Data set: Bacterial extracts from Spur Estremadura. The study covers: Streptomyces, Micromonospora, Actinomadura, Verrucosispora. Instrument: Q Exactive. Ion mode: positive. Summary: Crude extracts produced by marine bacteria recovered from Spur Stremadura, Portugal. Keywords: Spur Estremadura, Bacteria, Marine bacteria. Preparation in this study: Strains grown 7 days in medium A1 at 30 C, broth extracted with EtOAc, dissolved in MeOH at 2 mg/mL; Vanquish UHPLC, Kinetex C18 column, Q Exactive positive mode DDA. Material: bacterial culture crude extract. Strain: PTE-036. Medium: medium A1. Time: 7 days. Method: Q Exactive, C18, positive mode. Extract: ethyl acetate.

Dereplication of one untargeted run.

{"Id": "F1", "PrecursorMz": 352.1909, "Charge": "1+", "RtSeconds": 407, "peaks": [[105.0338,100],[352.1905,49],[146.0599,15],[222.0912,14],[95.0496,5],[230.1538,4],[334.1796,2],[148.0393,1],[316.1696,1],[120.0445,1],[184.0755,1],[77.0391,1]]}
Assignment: Composition C22H26NO3+; not identified further.
Peak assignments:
- 352.1905 C22H26NO3+ precursor
- 222.0912 C15H12NO+
- 146.0599 C9H8NO+
- 105.0338 C7H5O+
- 95.0496 C6H7O+

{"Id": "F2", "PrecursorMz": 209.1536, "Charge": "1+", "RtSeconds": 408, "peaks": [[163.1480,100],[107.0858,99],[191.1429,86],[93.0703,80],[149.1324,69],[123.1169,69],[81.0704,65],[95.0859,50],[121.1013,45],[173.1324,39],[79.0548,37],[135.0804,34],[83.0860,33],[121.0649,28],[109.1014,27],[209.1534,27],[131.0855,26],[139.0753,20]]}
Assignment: Composition C13H21O2+; not identified further.
Peak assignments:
- 209.1534 C13H21O2+ precursor
- 191.1429 C13H19O+ (loss of H2O)
- 173.1324 C13H17+ (loss of 2 H2O)
- 163.1480 C12H19+ (loss of CH2O2)
- 149.1324 C11H17+ (loss of C2H4O2)
- 139.0753 C8H11O2+ (loss of C5H10)
- 135.0804 C9H11O+ (loss of C4H10O)
- 131.0855 C10H11+ (loss of C3H10O2)
- 123.1169 C9H15+ (loss of C4H6O2)
- 121.1013 C9H13+ (loss of C4H8O2)
- 121.0649 C8H9O+ (loss of C5H12O)
- 109.1014 C8H13+
- 107.0858 C8H11+
- 95.0859 C7H11+
- 93.0703 C7H9+
- 83.0860 C6H11+
- 81.0704 C6H9+
- 79.0548 C6H7+

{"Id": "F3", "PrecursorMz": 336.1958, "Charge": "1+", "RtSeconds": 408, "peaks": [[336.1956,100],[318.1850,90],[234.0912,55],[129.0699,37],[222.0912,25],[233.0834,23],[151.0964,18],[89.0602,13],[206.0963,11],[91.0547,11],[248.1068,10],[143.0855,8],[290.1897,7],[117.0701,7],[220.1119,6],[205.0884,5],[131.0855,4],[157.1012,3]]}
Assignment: Composition C22H26NO2+; not identified further.
Peak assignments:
- 336.1956 C22H26NO2+ precursor
- 318.1850 C22H24NO+ (loss of H2O)
- 290.1897 C21H24N+ (loss of CH2O2)
- 248.1068 C17H14NO+ (loss of C5H12O)
- 234.0912 C16H12NO+
- 233.0834 C16H11NO+•
- 222.0912 C15H12NO+
- 220.1119 C16H14N+
- 206.0963 C15H12N+
- 143.0855 C11H11+
- 129.0699 C10H9+
- 117.0701 C9H9+
- 91.0547 C7H7+

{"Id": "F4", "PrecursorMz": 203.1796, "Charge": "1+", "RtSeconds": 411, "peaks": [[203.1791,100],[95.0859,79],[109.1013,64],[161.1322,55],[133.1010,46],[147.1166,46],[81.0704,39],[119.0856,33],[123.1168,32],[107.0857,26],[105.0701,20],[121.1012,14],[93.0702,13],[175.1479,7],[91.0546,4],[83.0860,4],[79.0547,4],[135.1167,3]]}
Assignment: Composition C15H23+; not identified further.
Peak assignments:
- 203.1791 C15H23+ precursor
- 175.1479 C13H19+ (loss of C2H4)
- 161.1322 C12H17+ (loss of C3H6)
- 147.1166 C11H15+ (loss of C4H8)
- 133.1010 C10H13+ (loss of C5H10)
- 123.1168 C9H15+ (loss of C6H8)
- 121.1012 C9H13+ (loss of C6H10)
- 119.0856 C9H11+ (loss of C6H12)
- 109.1013 C8H13+ (loss of C7H10)
- 107.0857 C8H11+ (loss of C7H12)
- 105.0701 C8H9+ (loss of C7H14)
- 95.0859 C7H11+
- 93.0702 C7H9+
- 91.0546 C7H7+
- 83.0860 C6H11+
- 81.0704 C6H9+
- 79.0547 C6H7+

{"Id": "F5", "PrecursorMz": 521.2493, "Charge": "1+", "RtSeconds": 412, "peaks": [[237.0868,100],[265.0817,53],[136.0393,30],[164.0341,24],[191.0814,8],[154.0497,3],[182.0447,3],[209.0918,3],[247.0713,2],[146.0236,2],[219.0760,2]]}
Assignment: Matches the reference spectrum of Antimycin A3. Formula C26H36N2O9, ion [M+H]+, structure CCCCC1C(=O)OC(C)C(NC(=O)c2cccc(NC=O)c2O)C(=O)OC(C)C1OC(=O)CC(C)C.
Peak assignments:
- 265.0817 C12H13N2O5+
- 247.0713 C12H11N2O4+
- 237.0868 C11H13N2O4+
- 219.0760 C11H11N2O3+
- 209.0918 C10H13N2O3+
- 191.0814 C10H11N2O2+
- 182.0447 C8H8NO4+
- 164.0341 C8H6NO3+ (piece *C(=O)c1cccc(NC=O)c1O)
- 154.0497 C7H8NO3+
- 136.0393 C7H6NO2+ (piece *c1cccc(NC=O)c1O)

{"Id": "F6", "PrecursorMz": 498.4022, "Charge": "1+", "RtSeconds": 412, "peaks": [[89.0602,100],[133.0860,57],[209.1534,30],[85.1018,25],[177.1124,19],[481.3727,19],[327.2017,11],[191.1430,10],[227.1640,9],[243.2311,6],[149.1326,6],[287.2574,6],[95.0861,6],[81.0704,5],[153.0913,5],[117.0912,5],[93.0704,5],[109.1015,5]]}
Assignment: C25H56NO8+; most likely C25H52O8 as [M+NH4]+. No structure assigned.
Candidates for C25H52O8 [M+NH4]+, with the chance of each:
- CCCCCCCCCCCOCCOCCOCCOCCOCCOCCOCCO (0.37)
- other (0.63)
Peak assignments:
- 481.3727 C25H53O8+ (loss of NH3)
- 327.2017 C14H31O8+
- 227.1640 C13H23O3+
- 209.1534 C13H21O2+
- 191.1430 C13H19O+
- 177.1124 C8H17O4+
- 153.0913 C9H13O2+
- 149.1326 C11H17+
- 133.0860 C6H13O3+
- 117.0912 C6H13O2+
- 109.1015 C8H13+
- 95.0861 C7H11+
- 93.0704 C7H9+
- 89.0602 C4H9O2+
- 85.1018 C6H13+
- 81.0704 C6H9+

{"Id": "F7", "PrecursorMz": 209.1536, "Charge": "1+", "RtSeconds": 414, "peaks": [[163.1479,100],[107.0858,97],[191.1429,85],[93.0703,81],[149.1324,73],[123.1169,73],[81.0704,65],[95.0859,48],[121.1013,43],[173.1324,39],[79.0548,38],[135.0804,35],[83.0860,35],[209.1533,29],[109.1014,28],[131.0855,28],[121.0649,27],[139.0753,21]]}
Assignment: Composition C13H21O2+; not identified further.
Peak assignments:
- 209.1533 C13H21O2+ precursor
- 191.1429 C13H19O+ (loss of H2O)
- 173.1324 C13H17+ (loss of 2 H2O)
- 163.1479 C12H19+ (loss of CH2O2)
- 149.1324 C11H17+ (loss of C2H4O2)
- 139.0753 C8H11O2+ (loss of C5H10)
- 135.0804 C9H11O+ (loss of C4H10O)
- 131.0855 C10H11+ (loss of C3H10O2)
- 123.1169 C9H15+ (loss of C4H6O2)
- 121.1013 C9H13+ (loss of C4H8O2)
- 121.0649 C8H9O+ (loss of C5H12O)
- 109.1014 C8H13+
- 107.0858 C8H11+
- 95.0859 C7H11+
- 93.0703 C7H9+
- 83.0860 C6H11+
- 81.0704 C6H9+
- 79.0548 C6H7+

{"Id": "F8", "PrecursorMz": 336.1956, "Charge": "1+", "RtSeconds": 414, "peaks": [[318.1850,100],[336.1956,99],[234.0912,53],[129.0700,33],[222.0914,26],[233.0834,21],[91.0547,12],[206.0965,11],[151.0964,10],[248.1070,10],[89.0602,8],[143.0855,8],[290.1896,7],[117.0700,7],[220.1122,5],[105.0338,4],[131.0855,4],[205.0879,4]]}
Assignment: Composition C22H26NO2+; not identified further.
Peak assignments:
- 336.1956 C22H26NO2+ precursor
- 318.1850 C22H24NO+ (loss of H2O)
- 290.1896 C21H24N+ (loss of CH2O2)
- 248.1070 C17H14NO+ (loss of C5H12O)
- 234.0912 C16H12NO+
- 233.0834 C16H11NO+•
- 222.0914 C15H12NO+
- 220.1122 C16H14N+
- 206.0965 C15H12N+
- 143.0855 C11H11+
- 129.0700 C10H9+
- 117.0700 C9H9+
- 91.0547 C7H7+
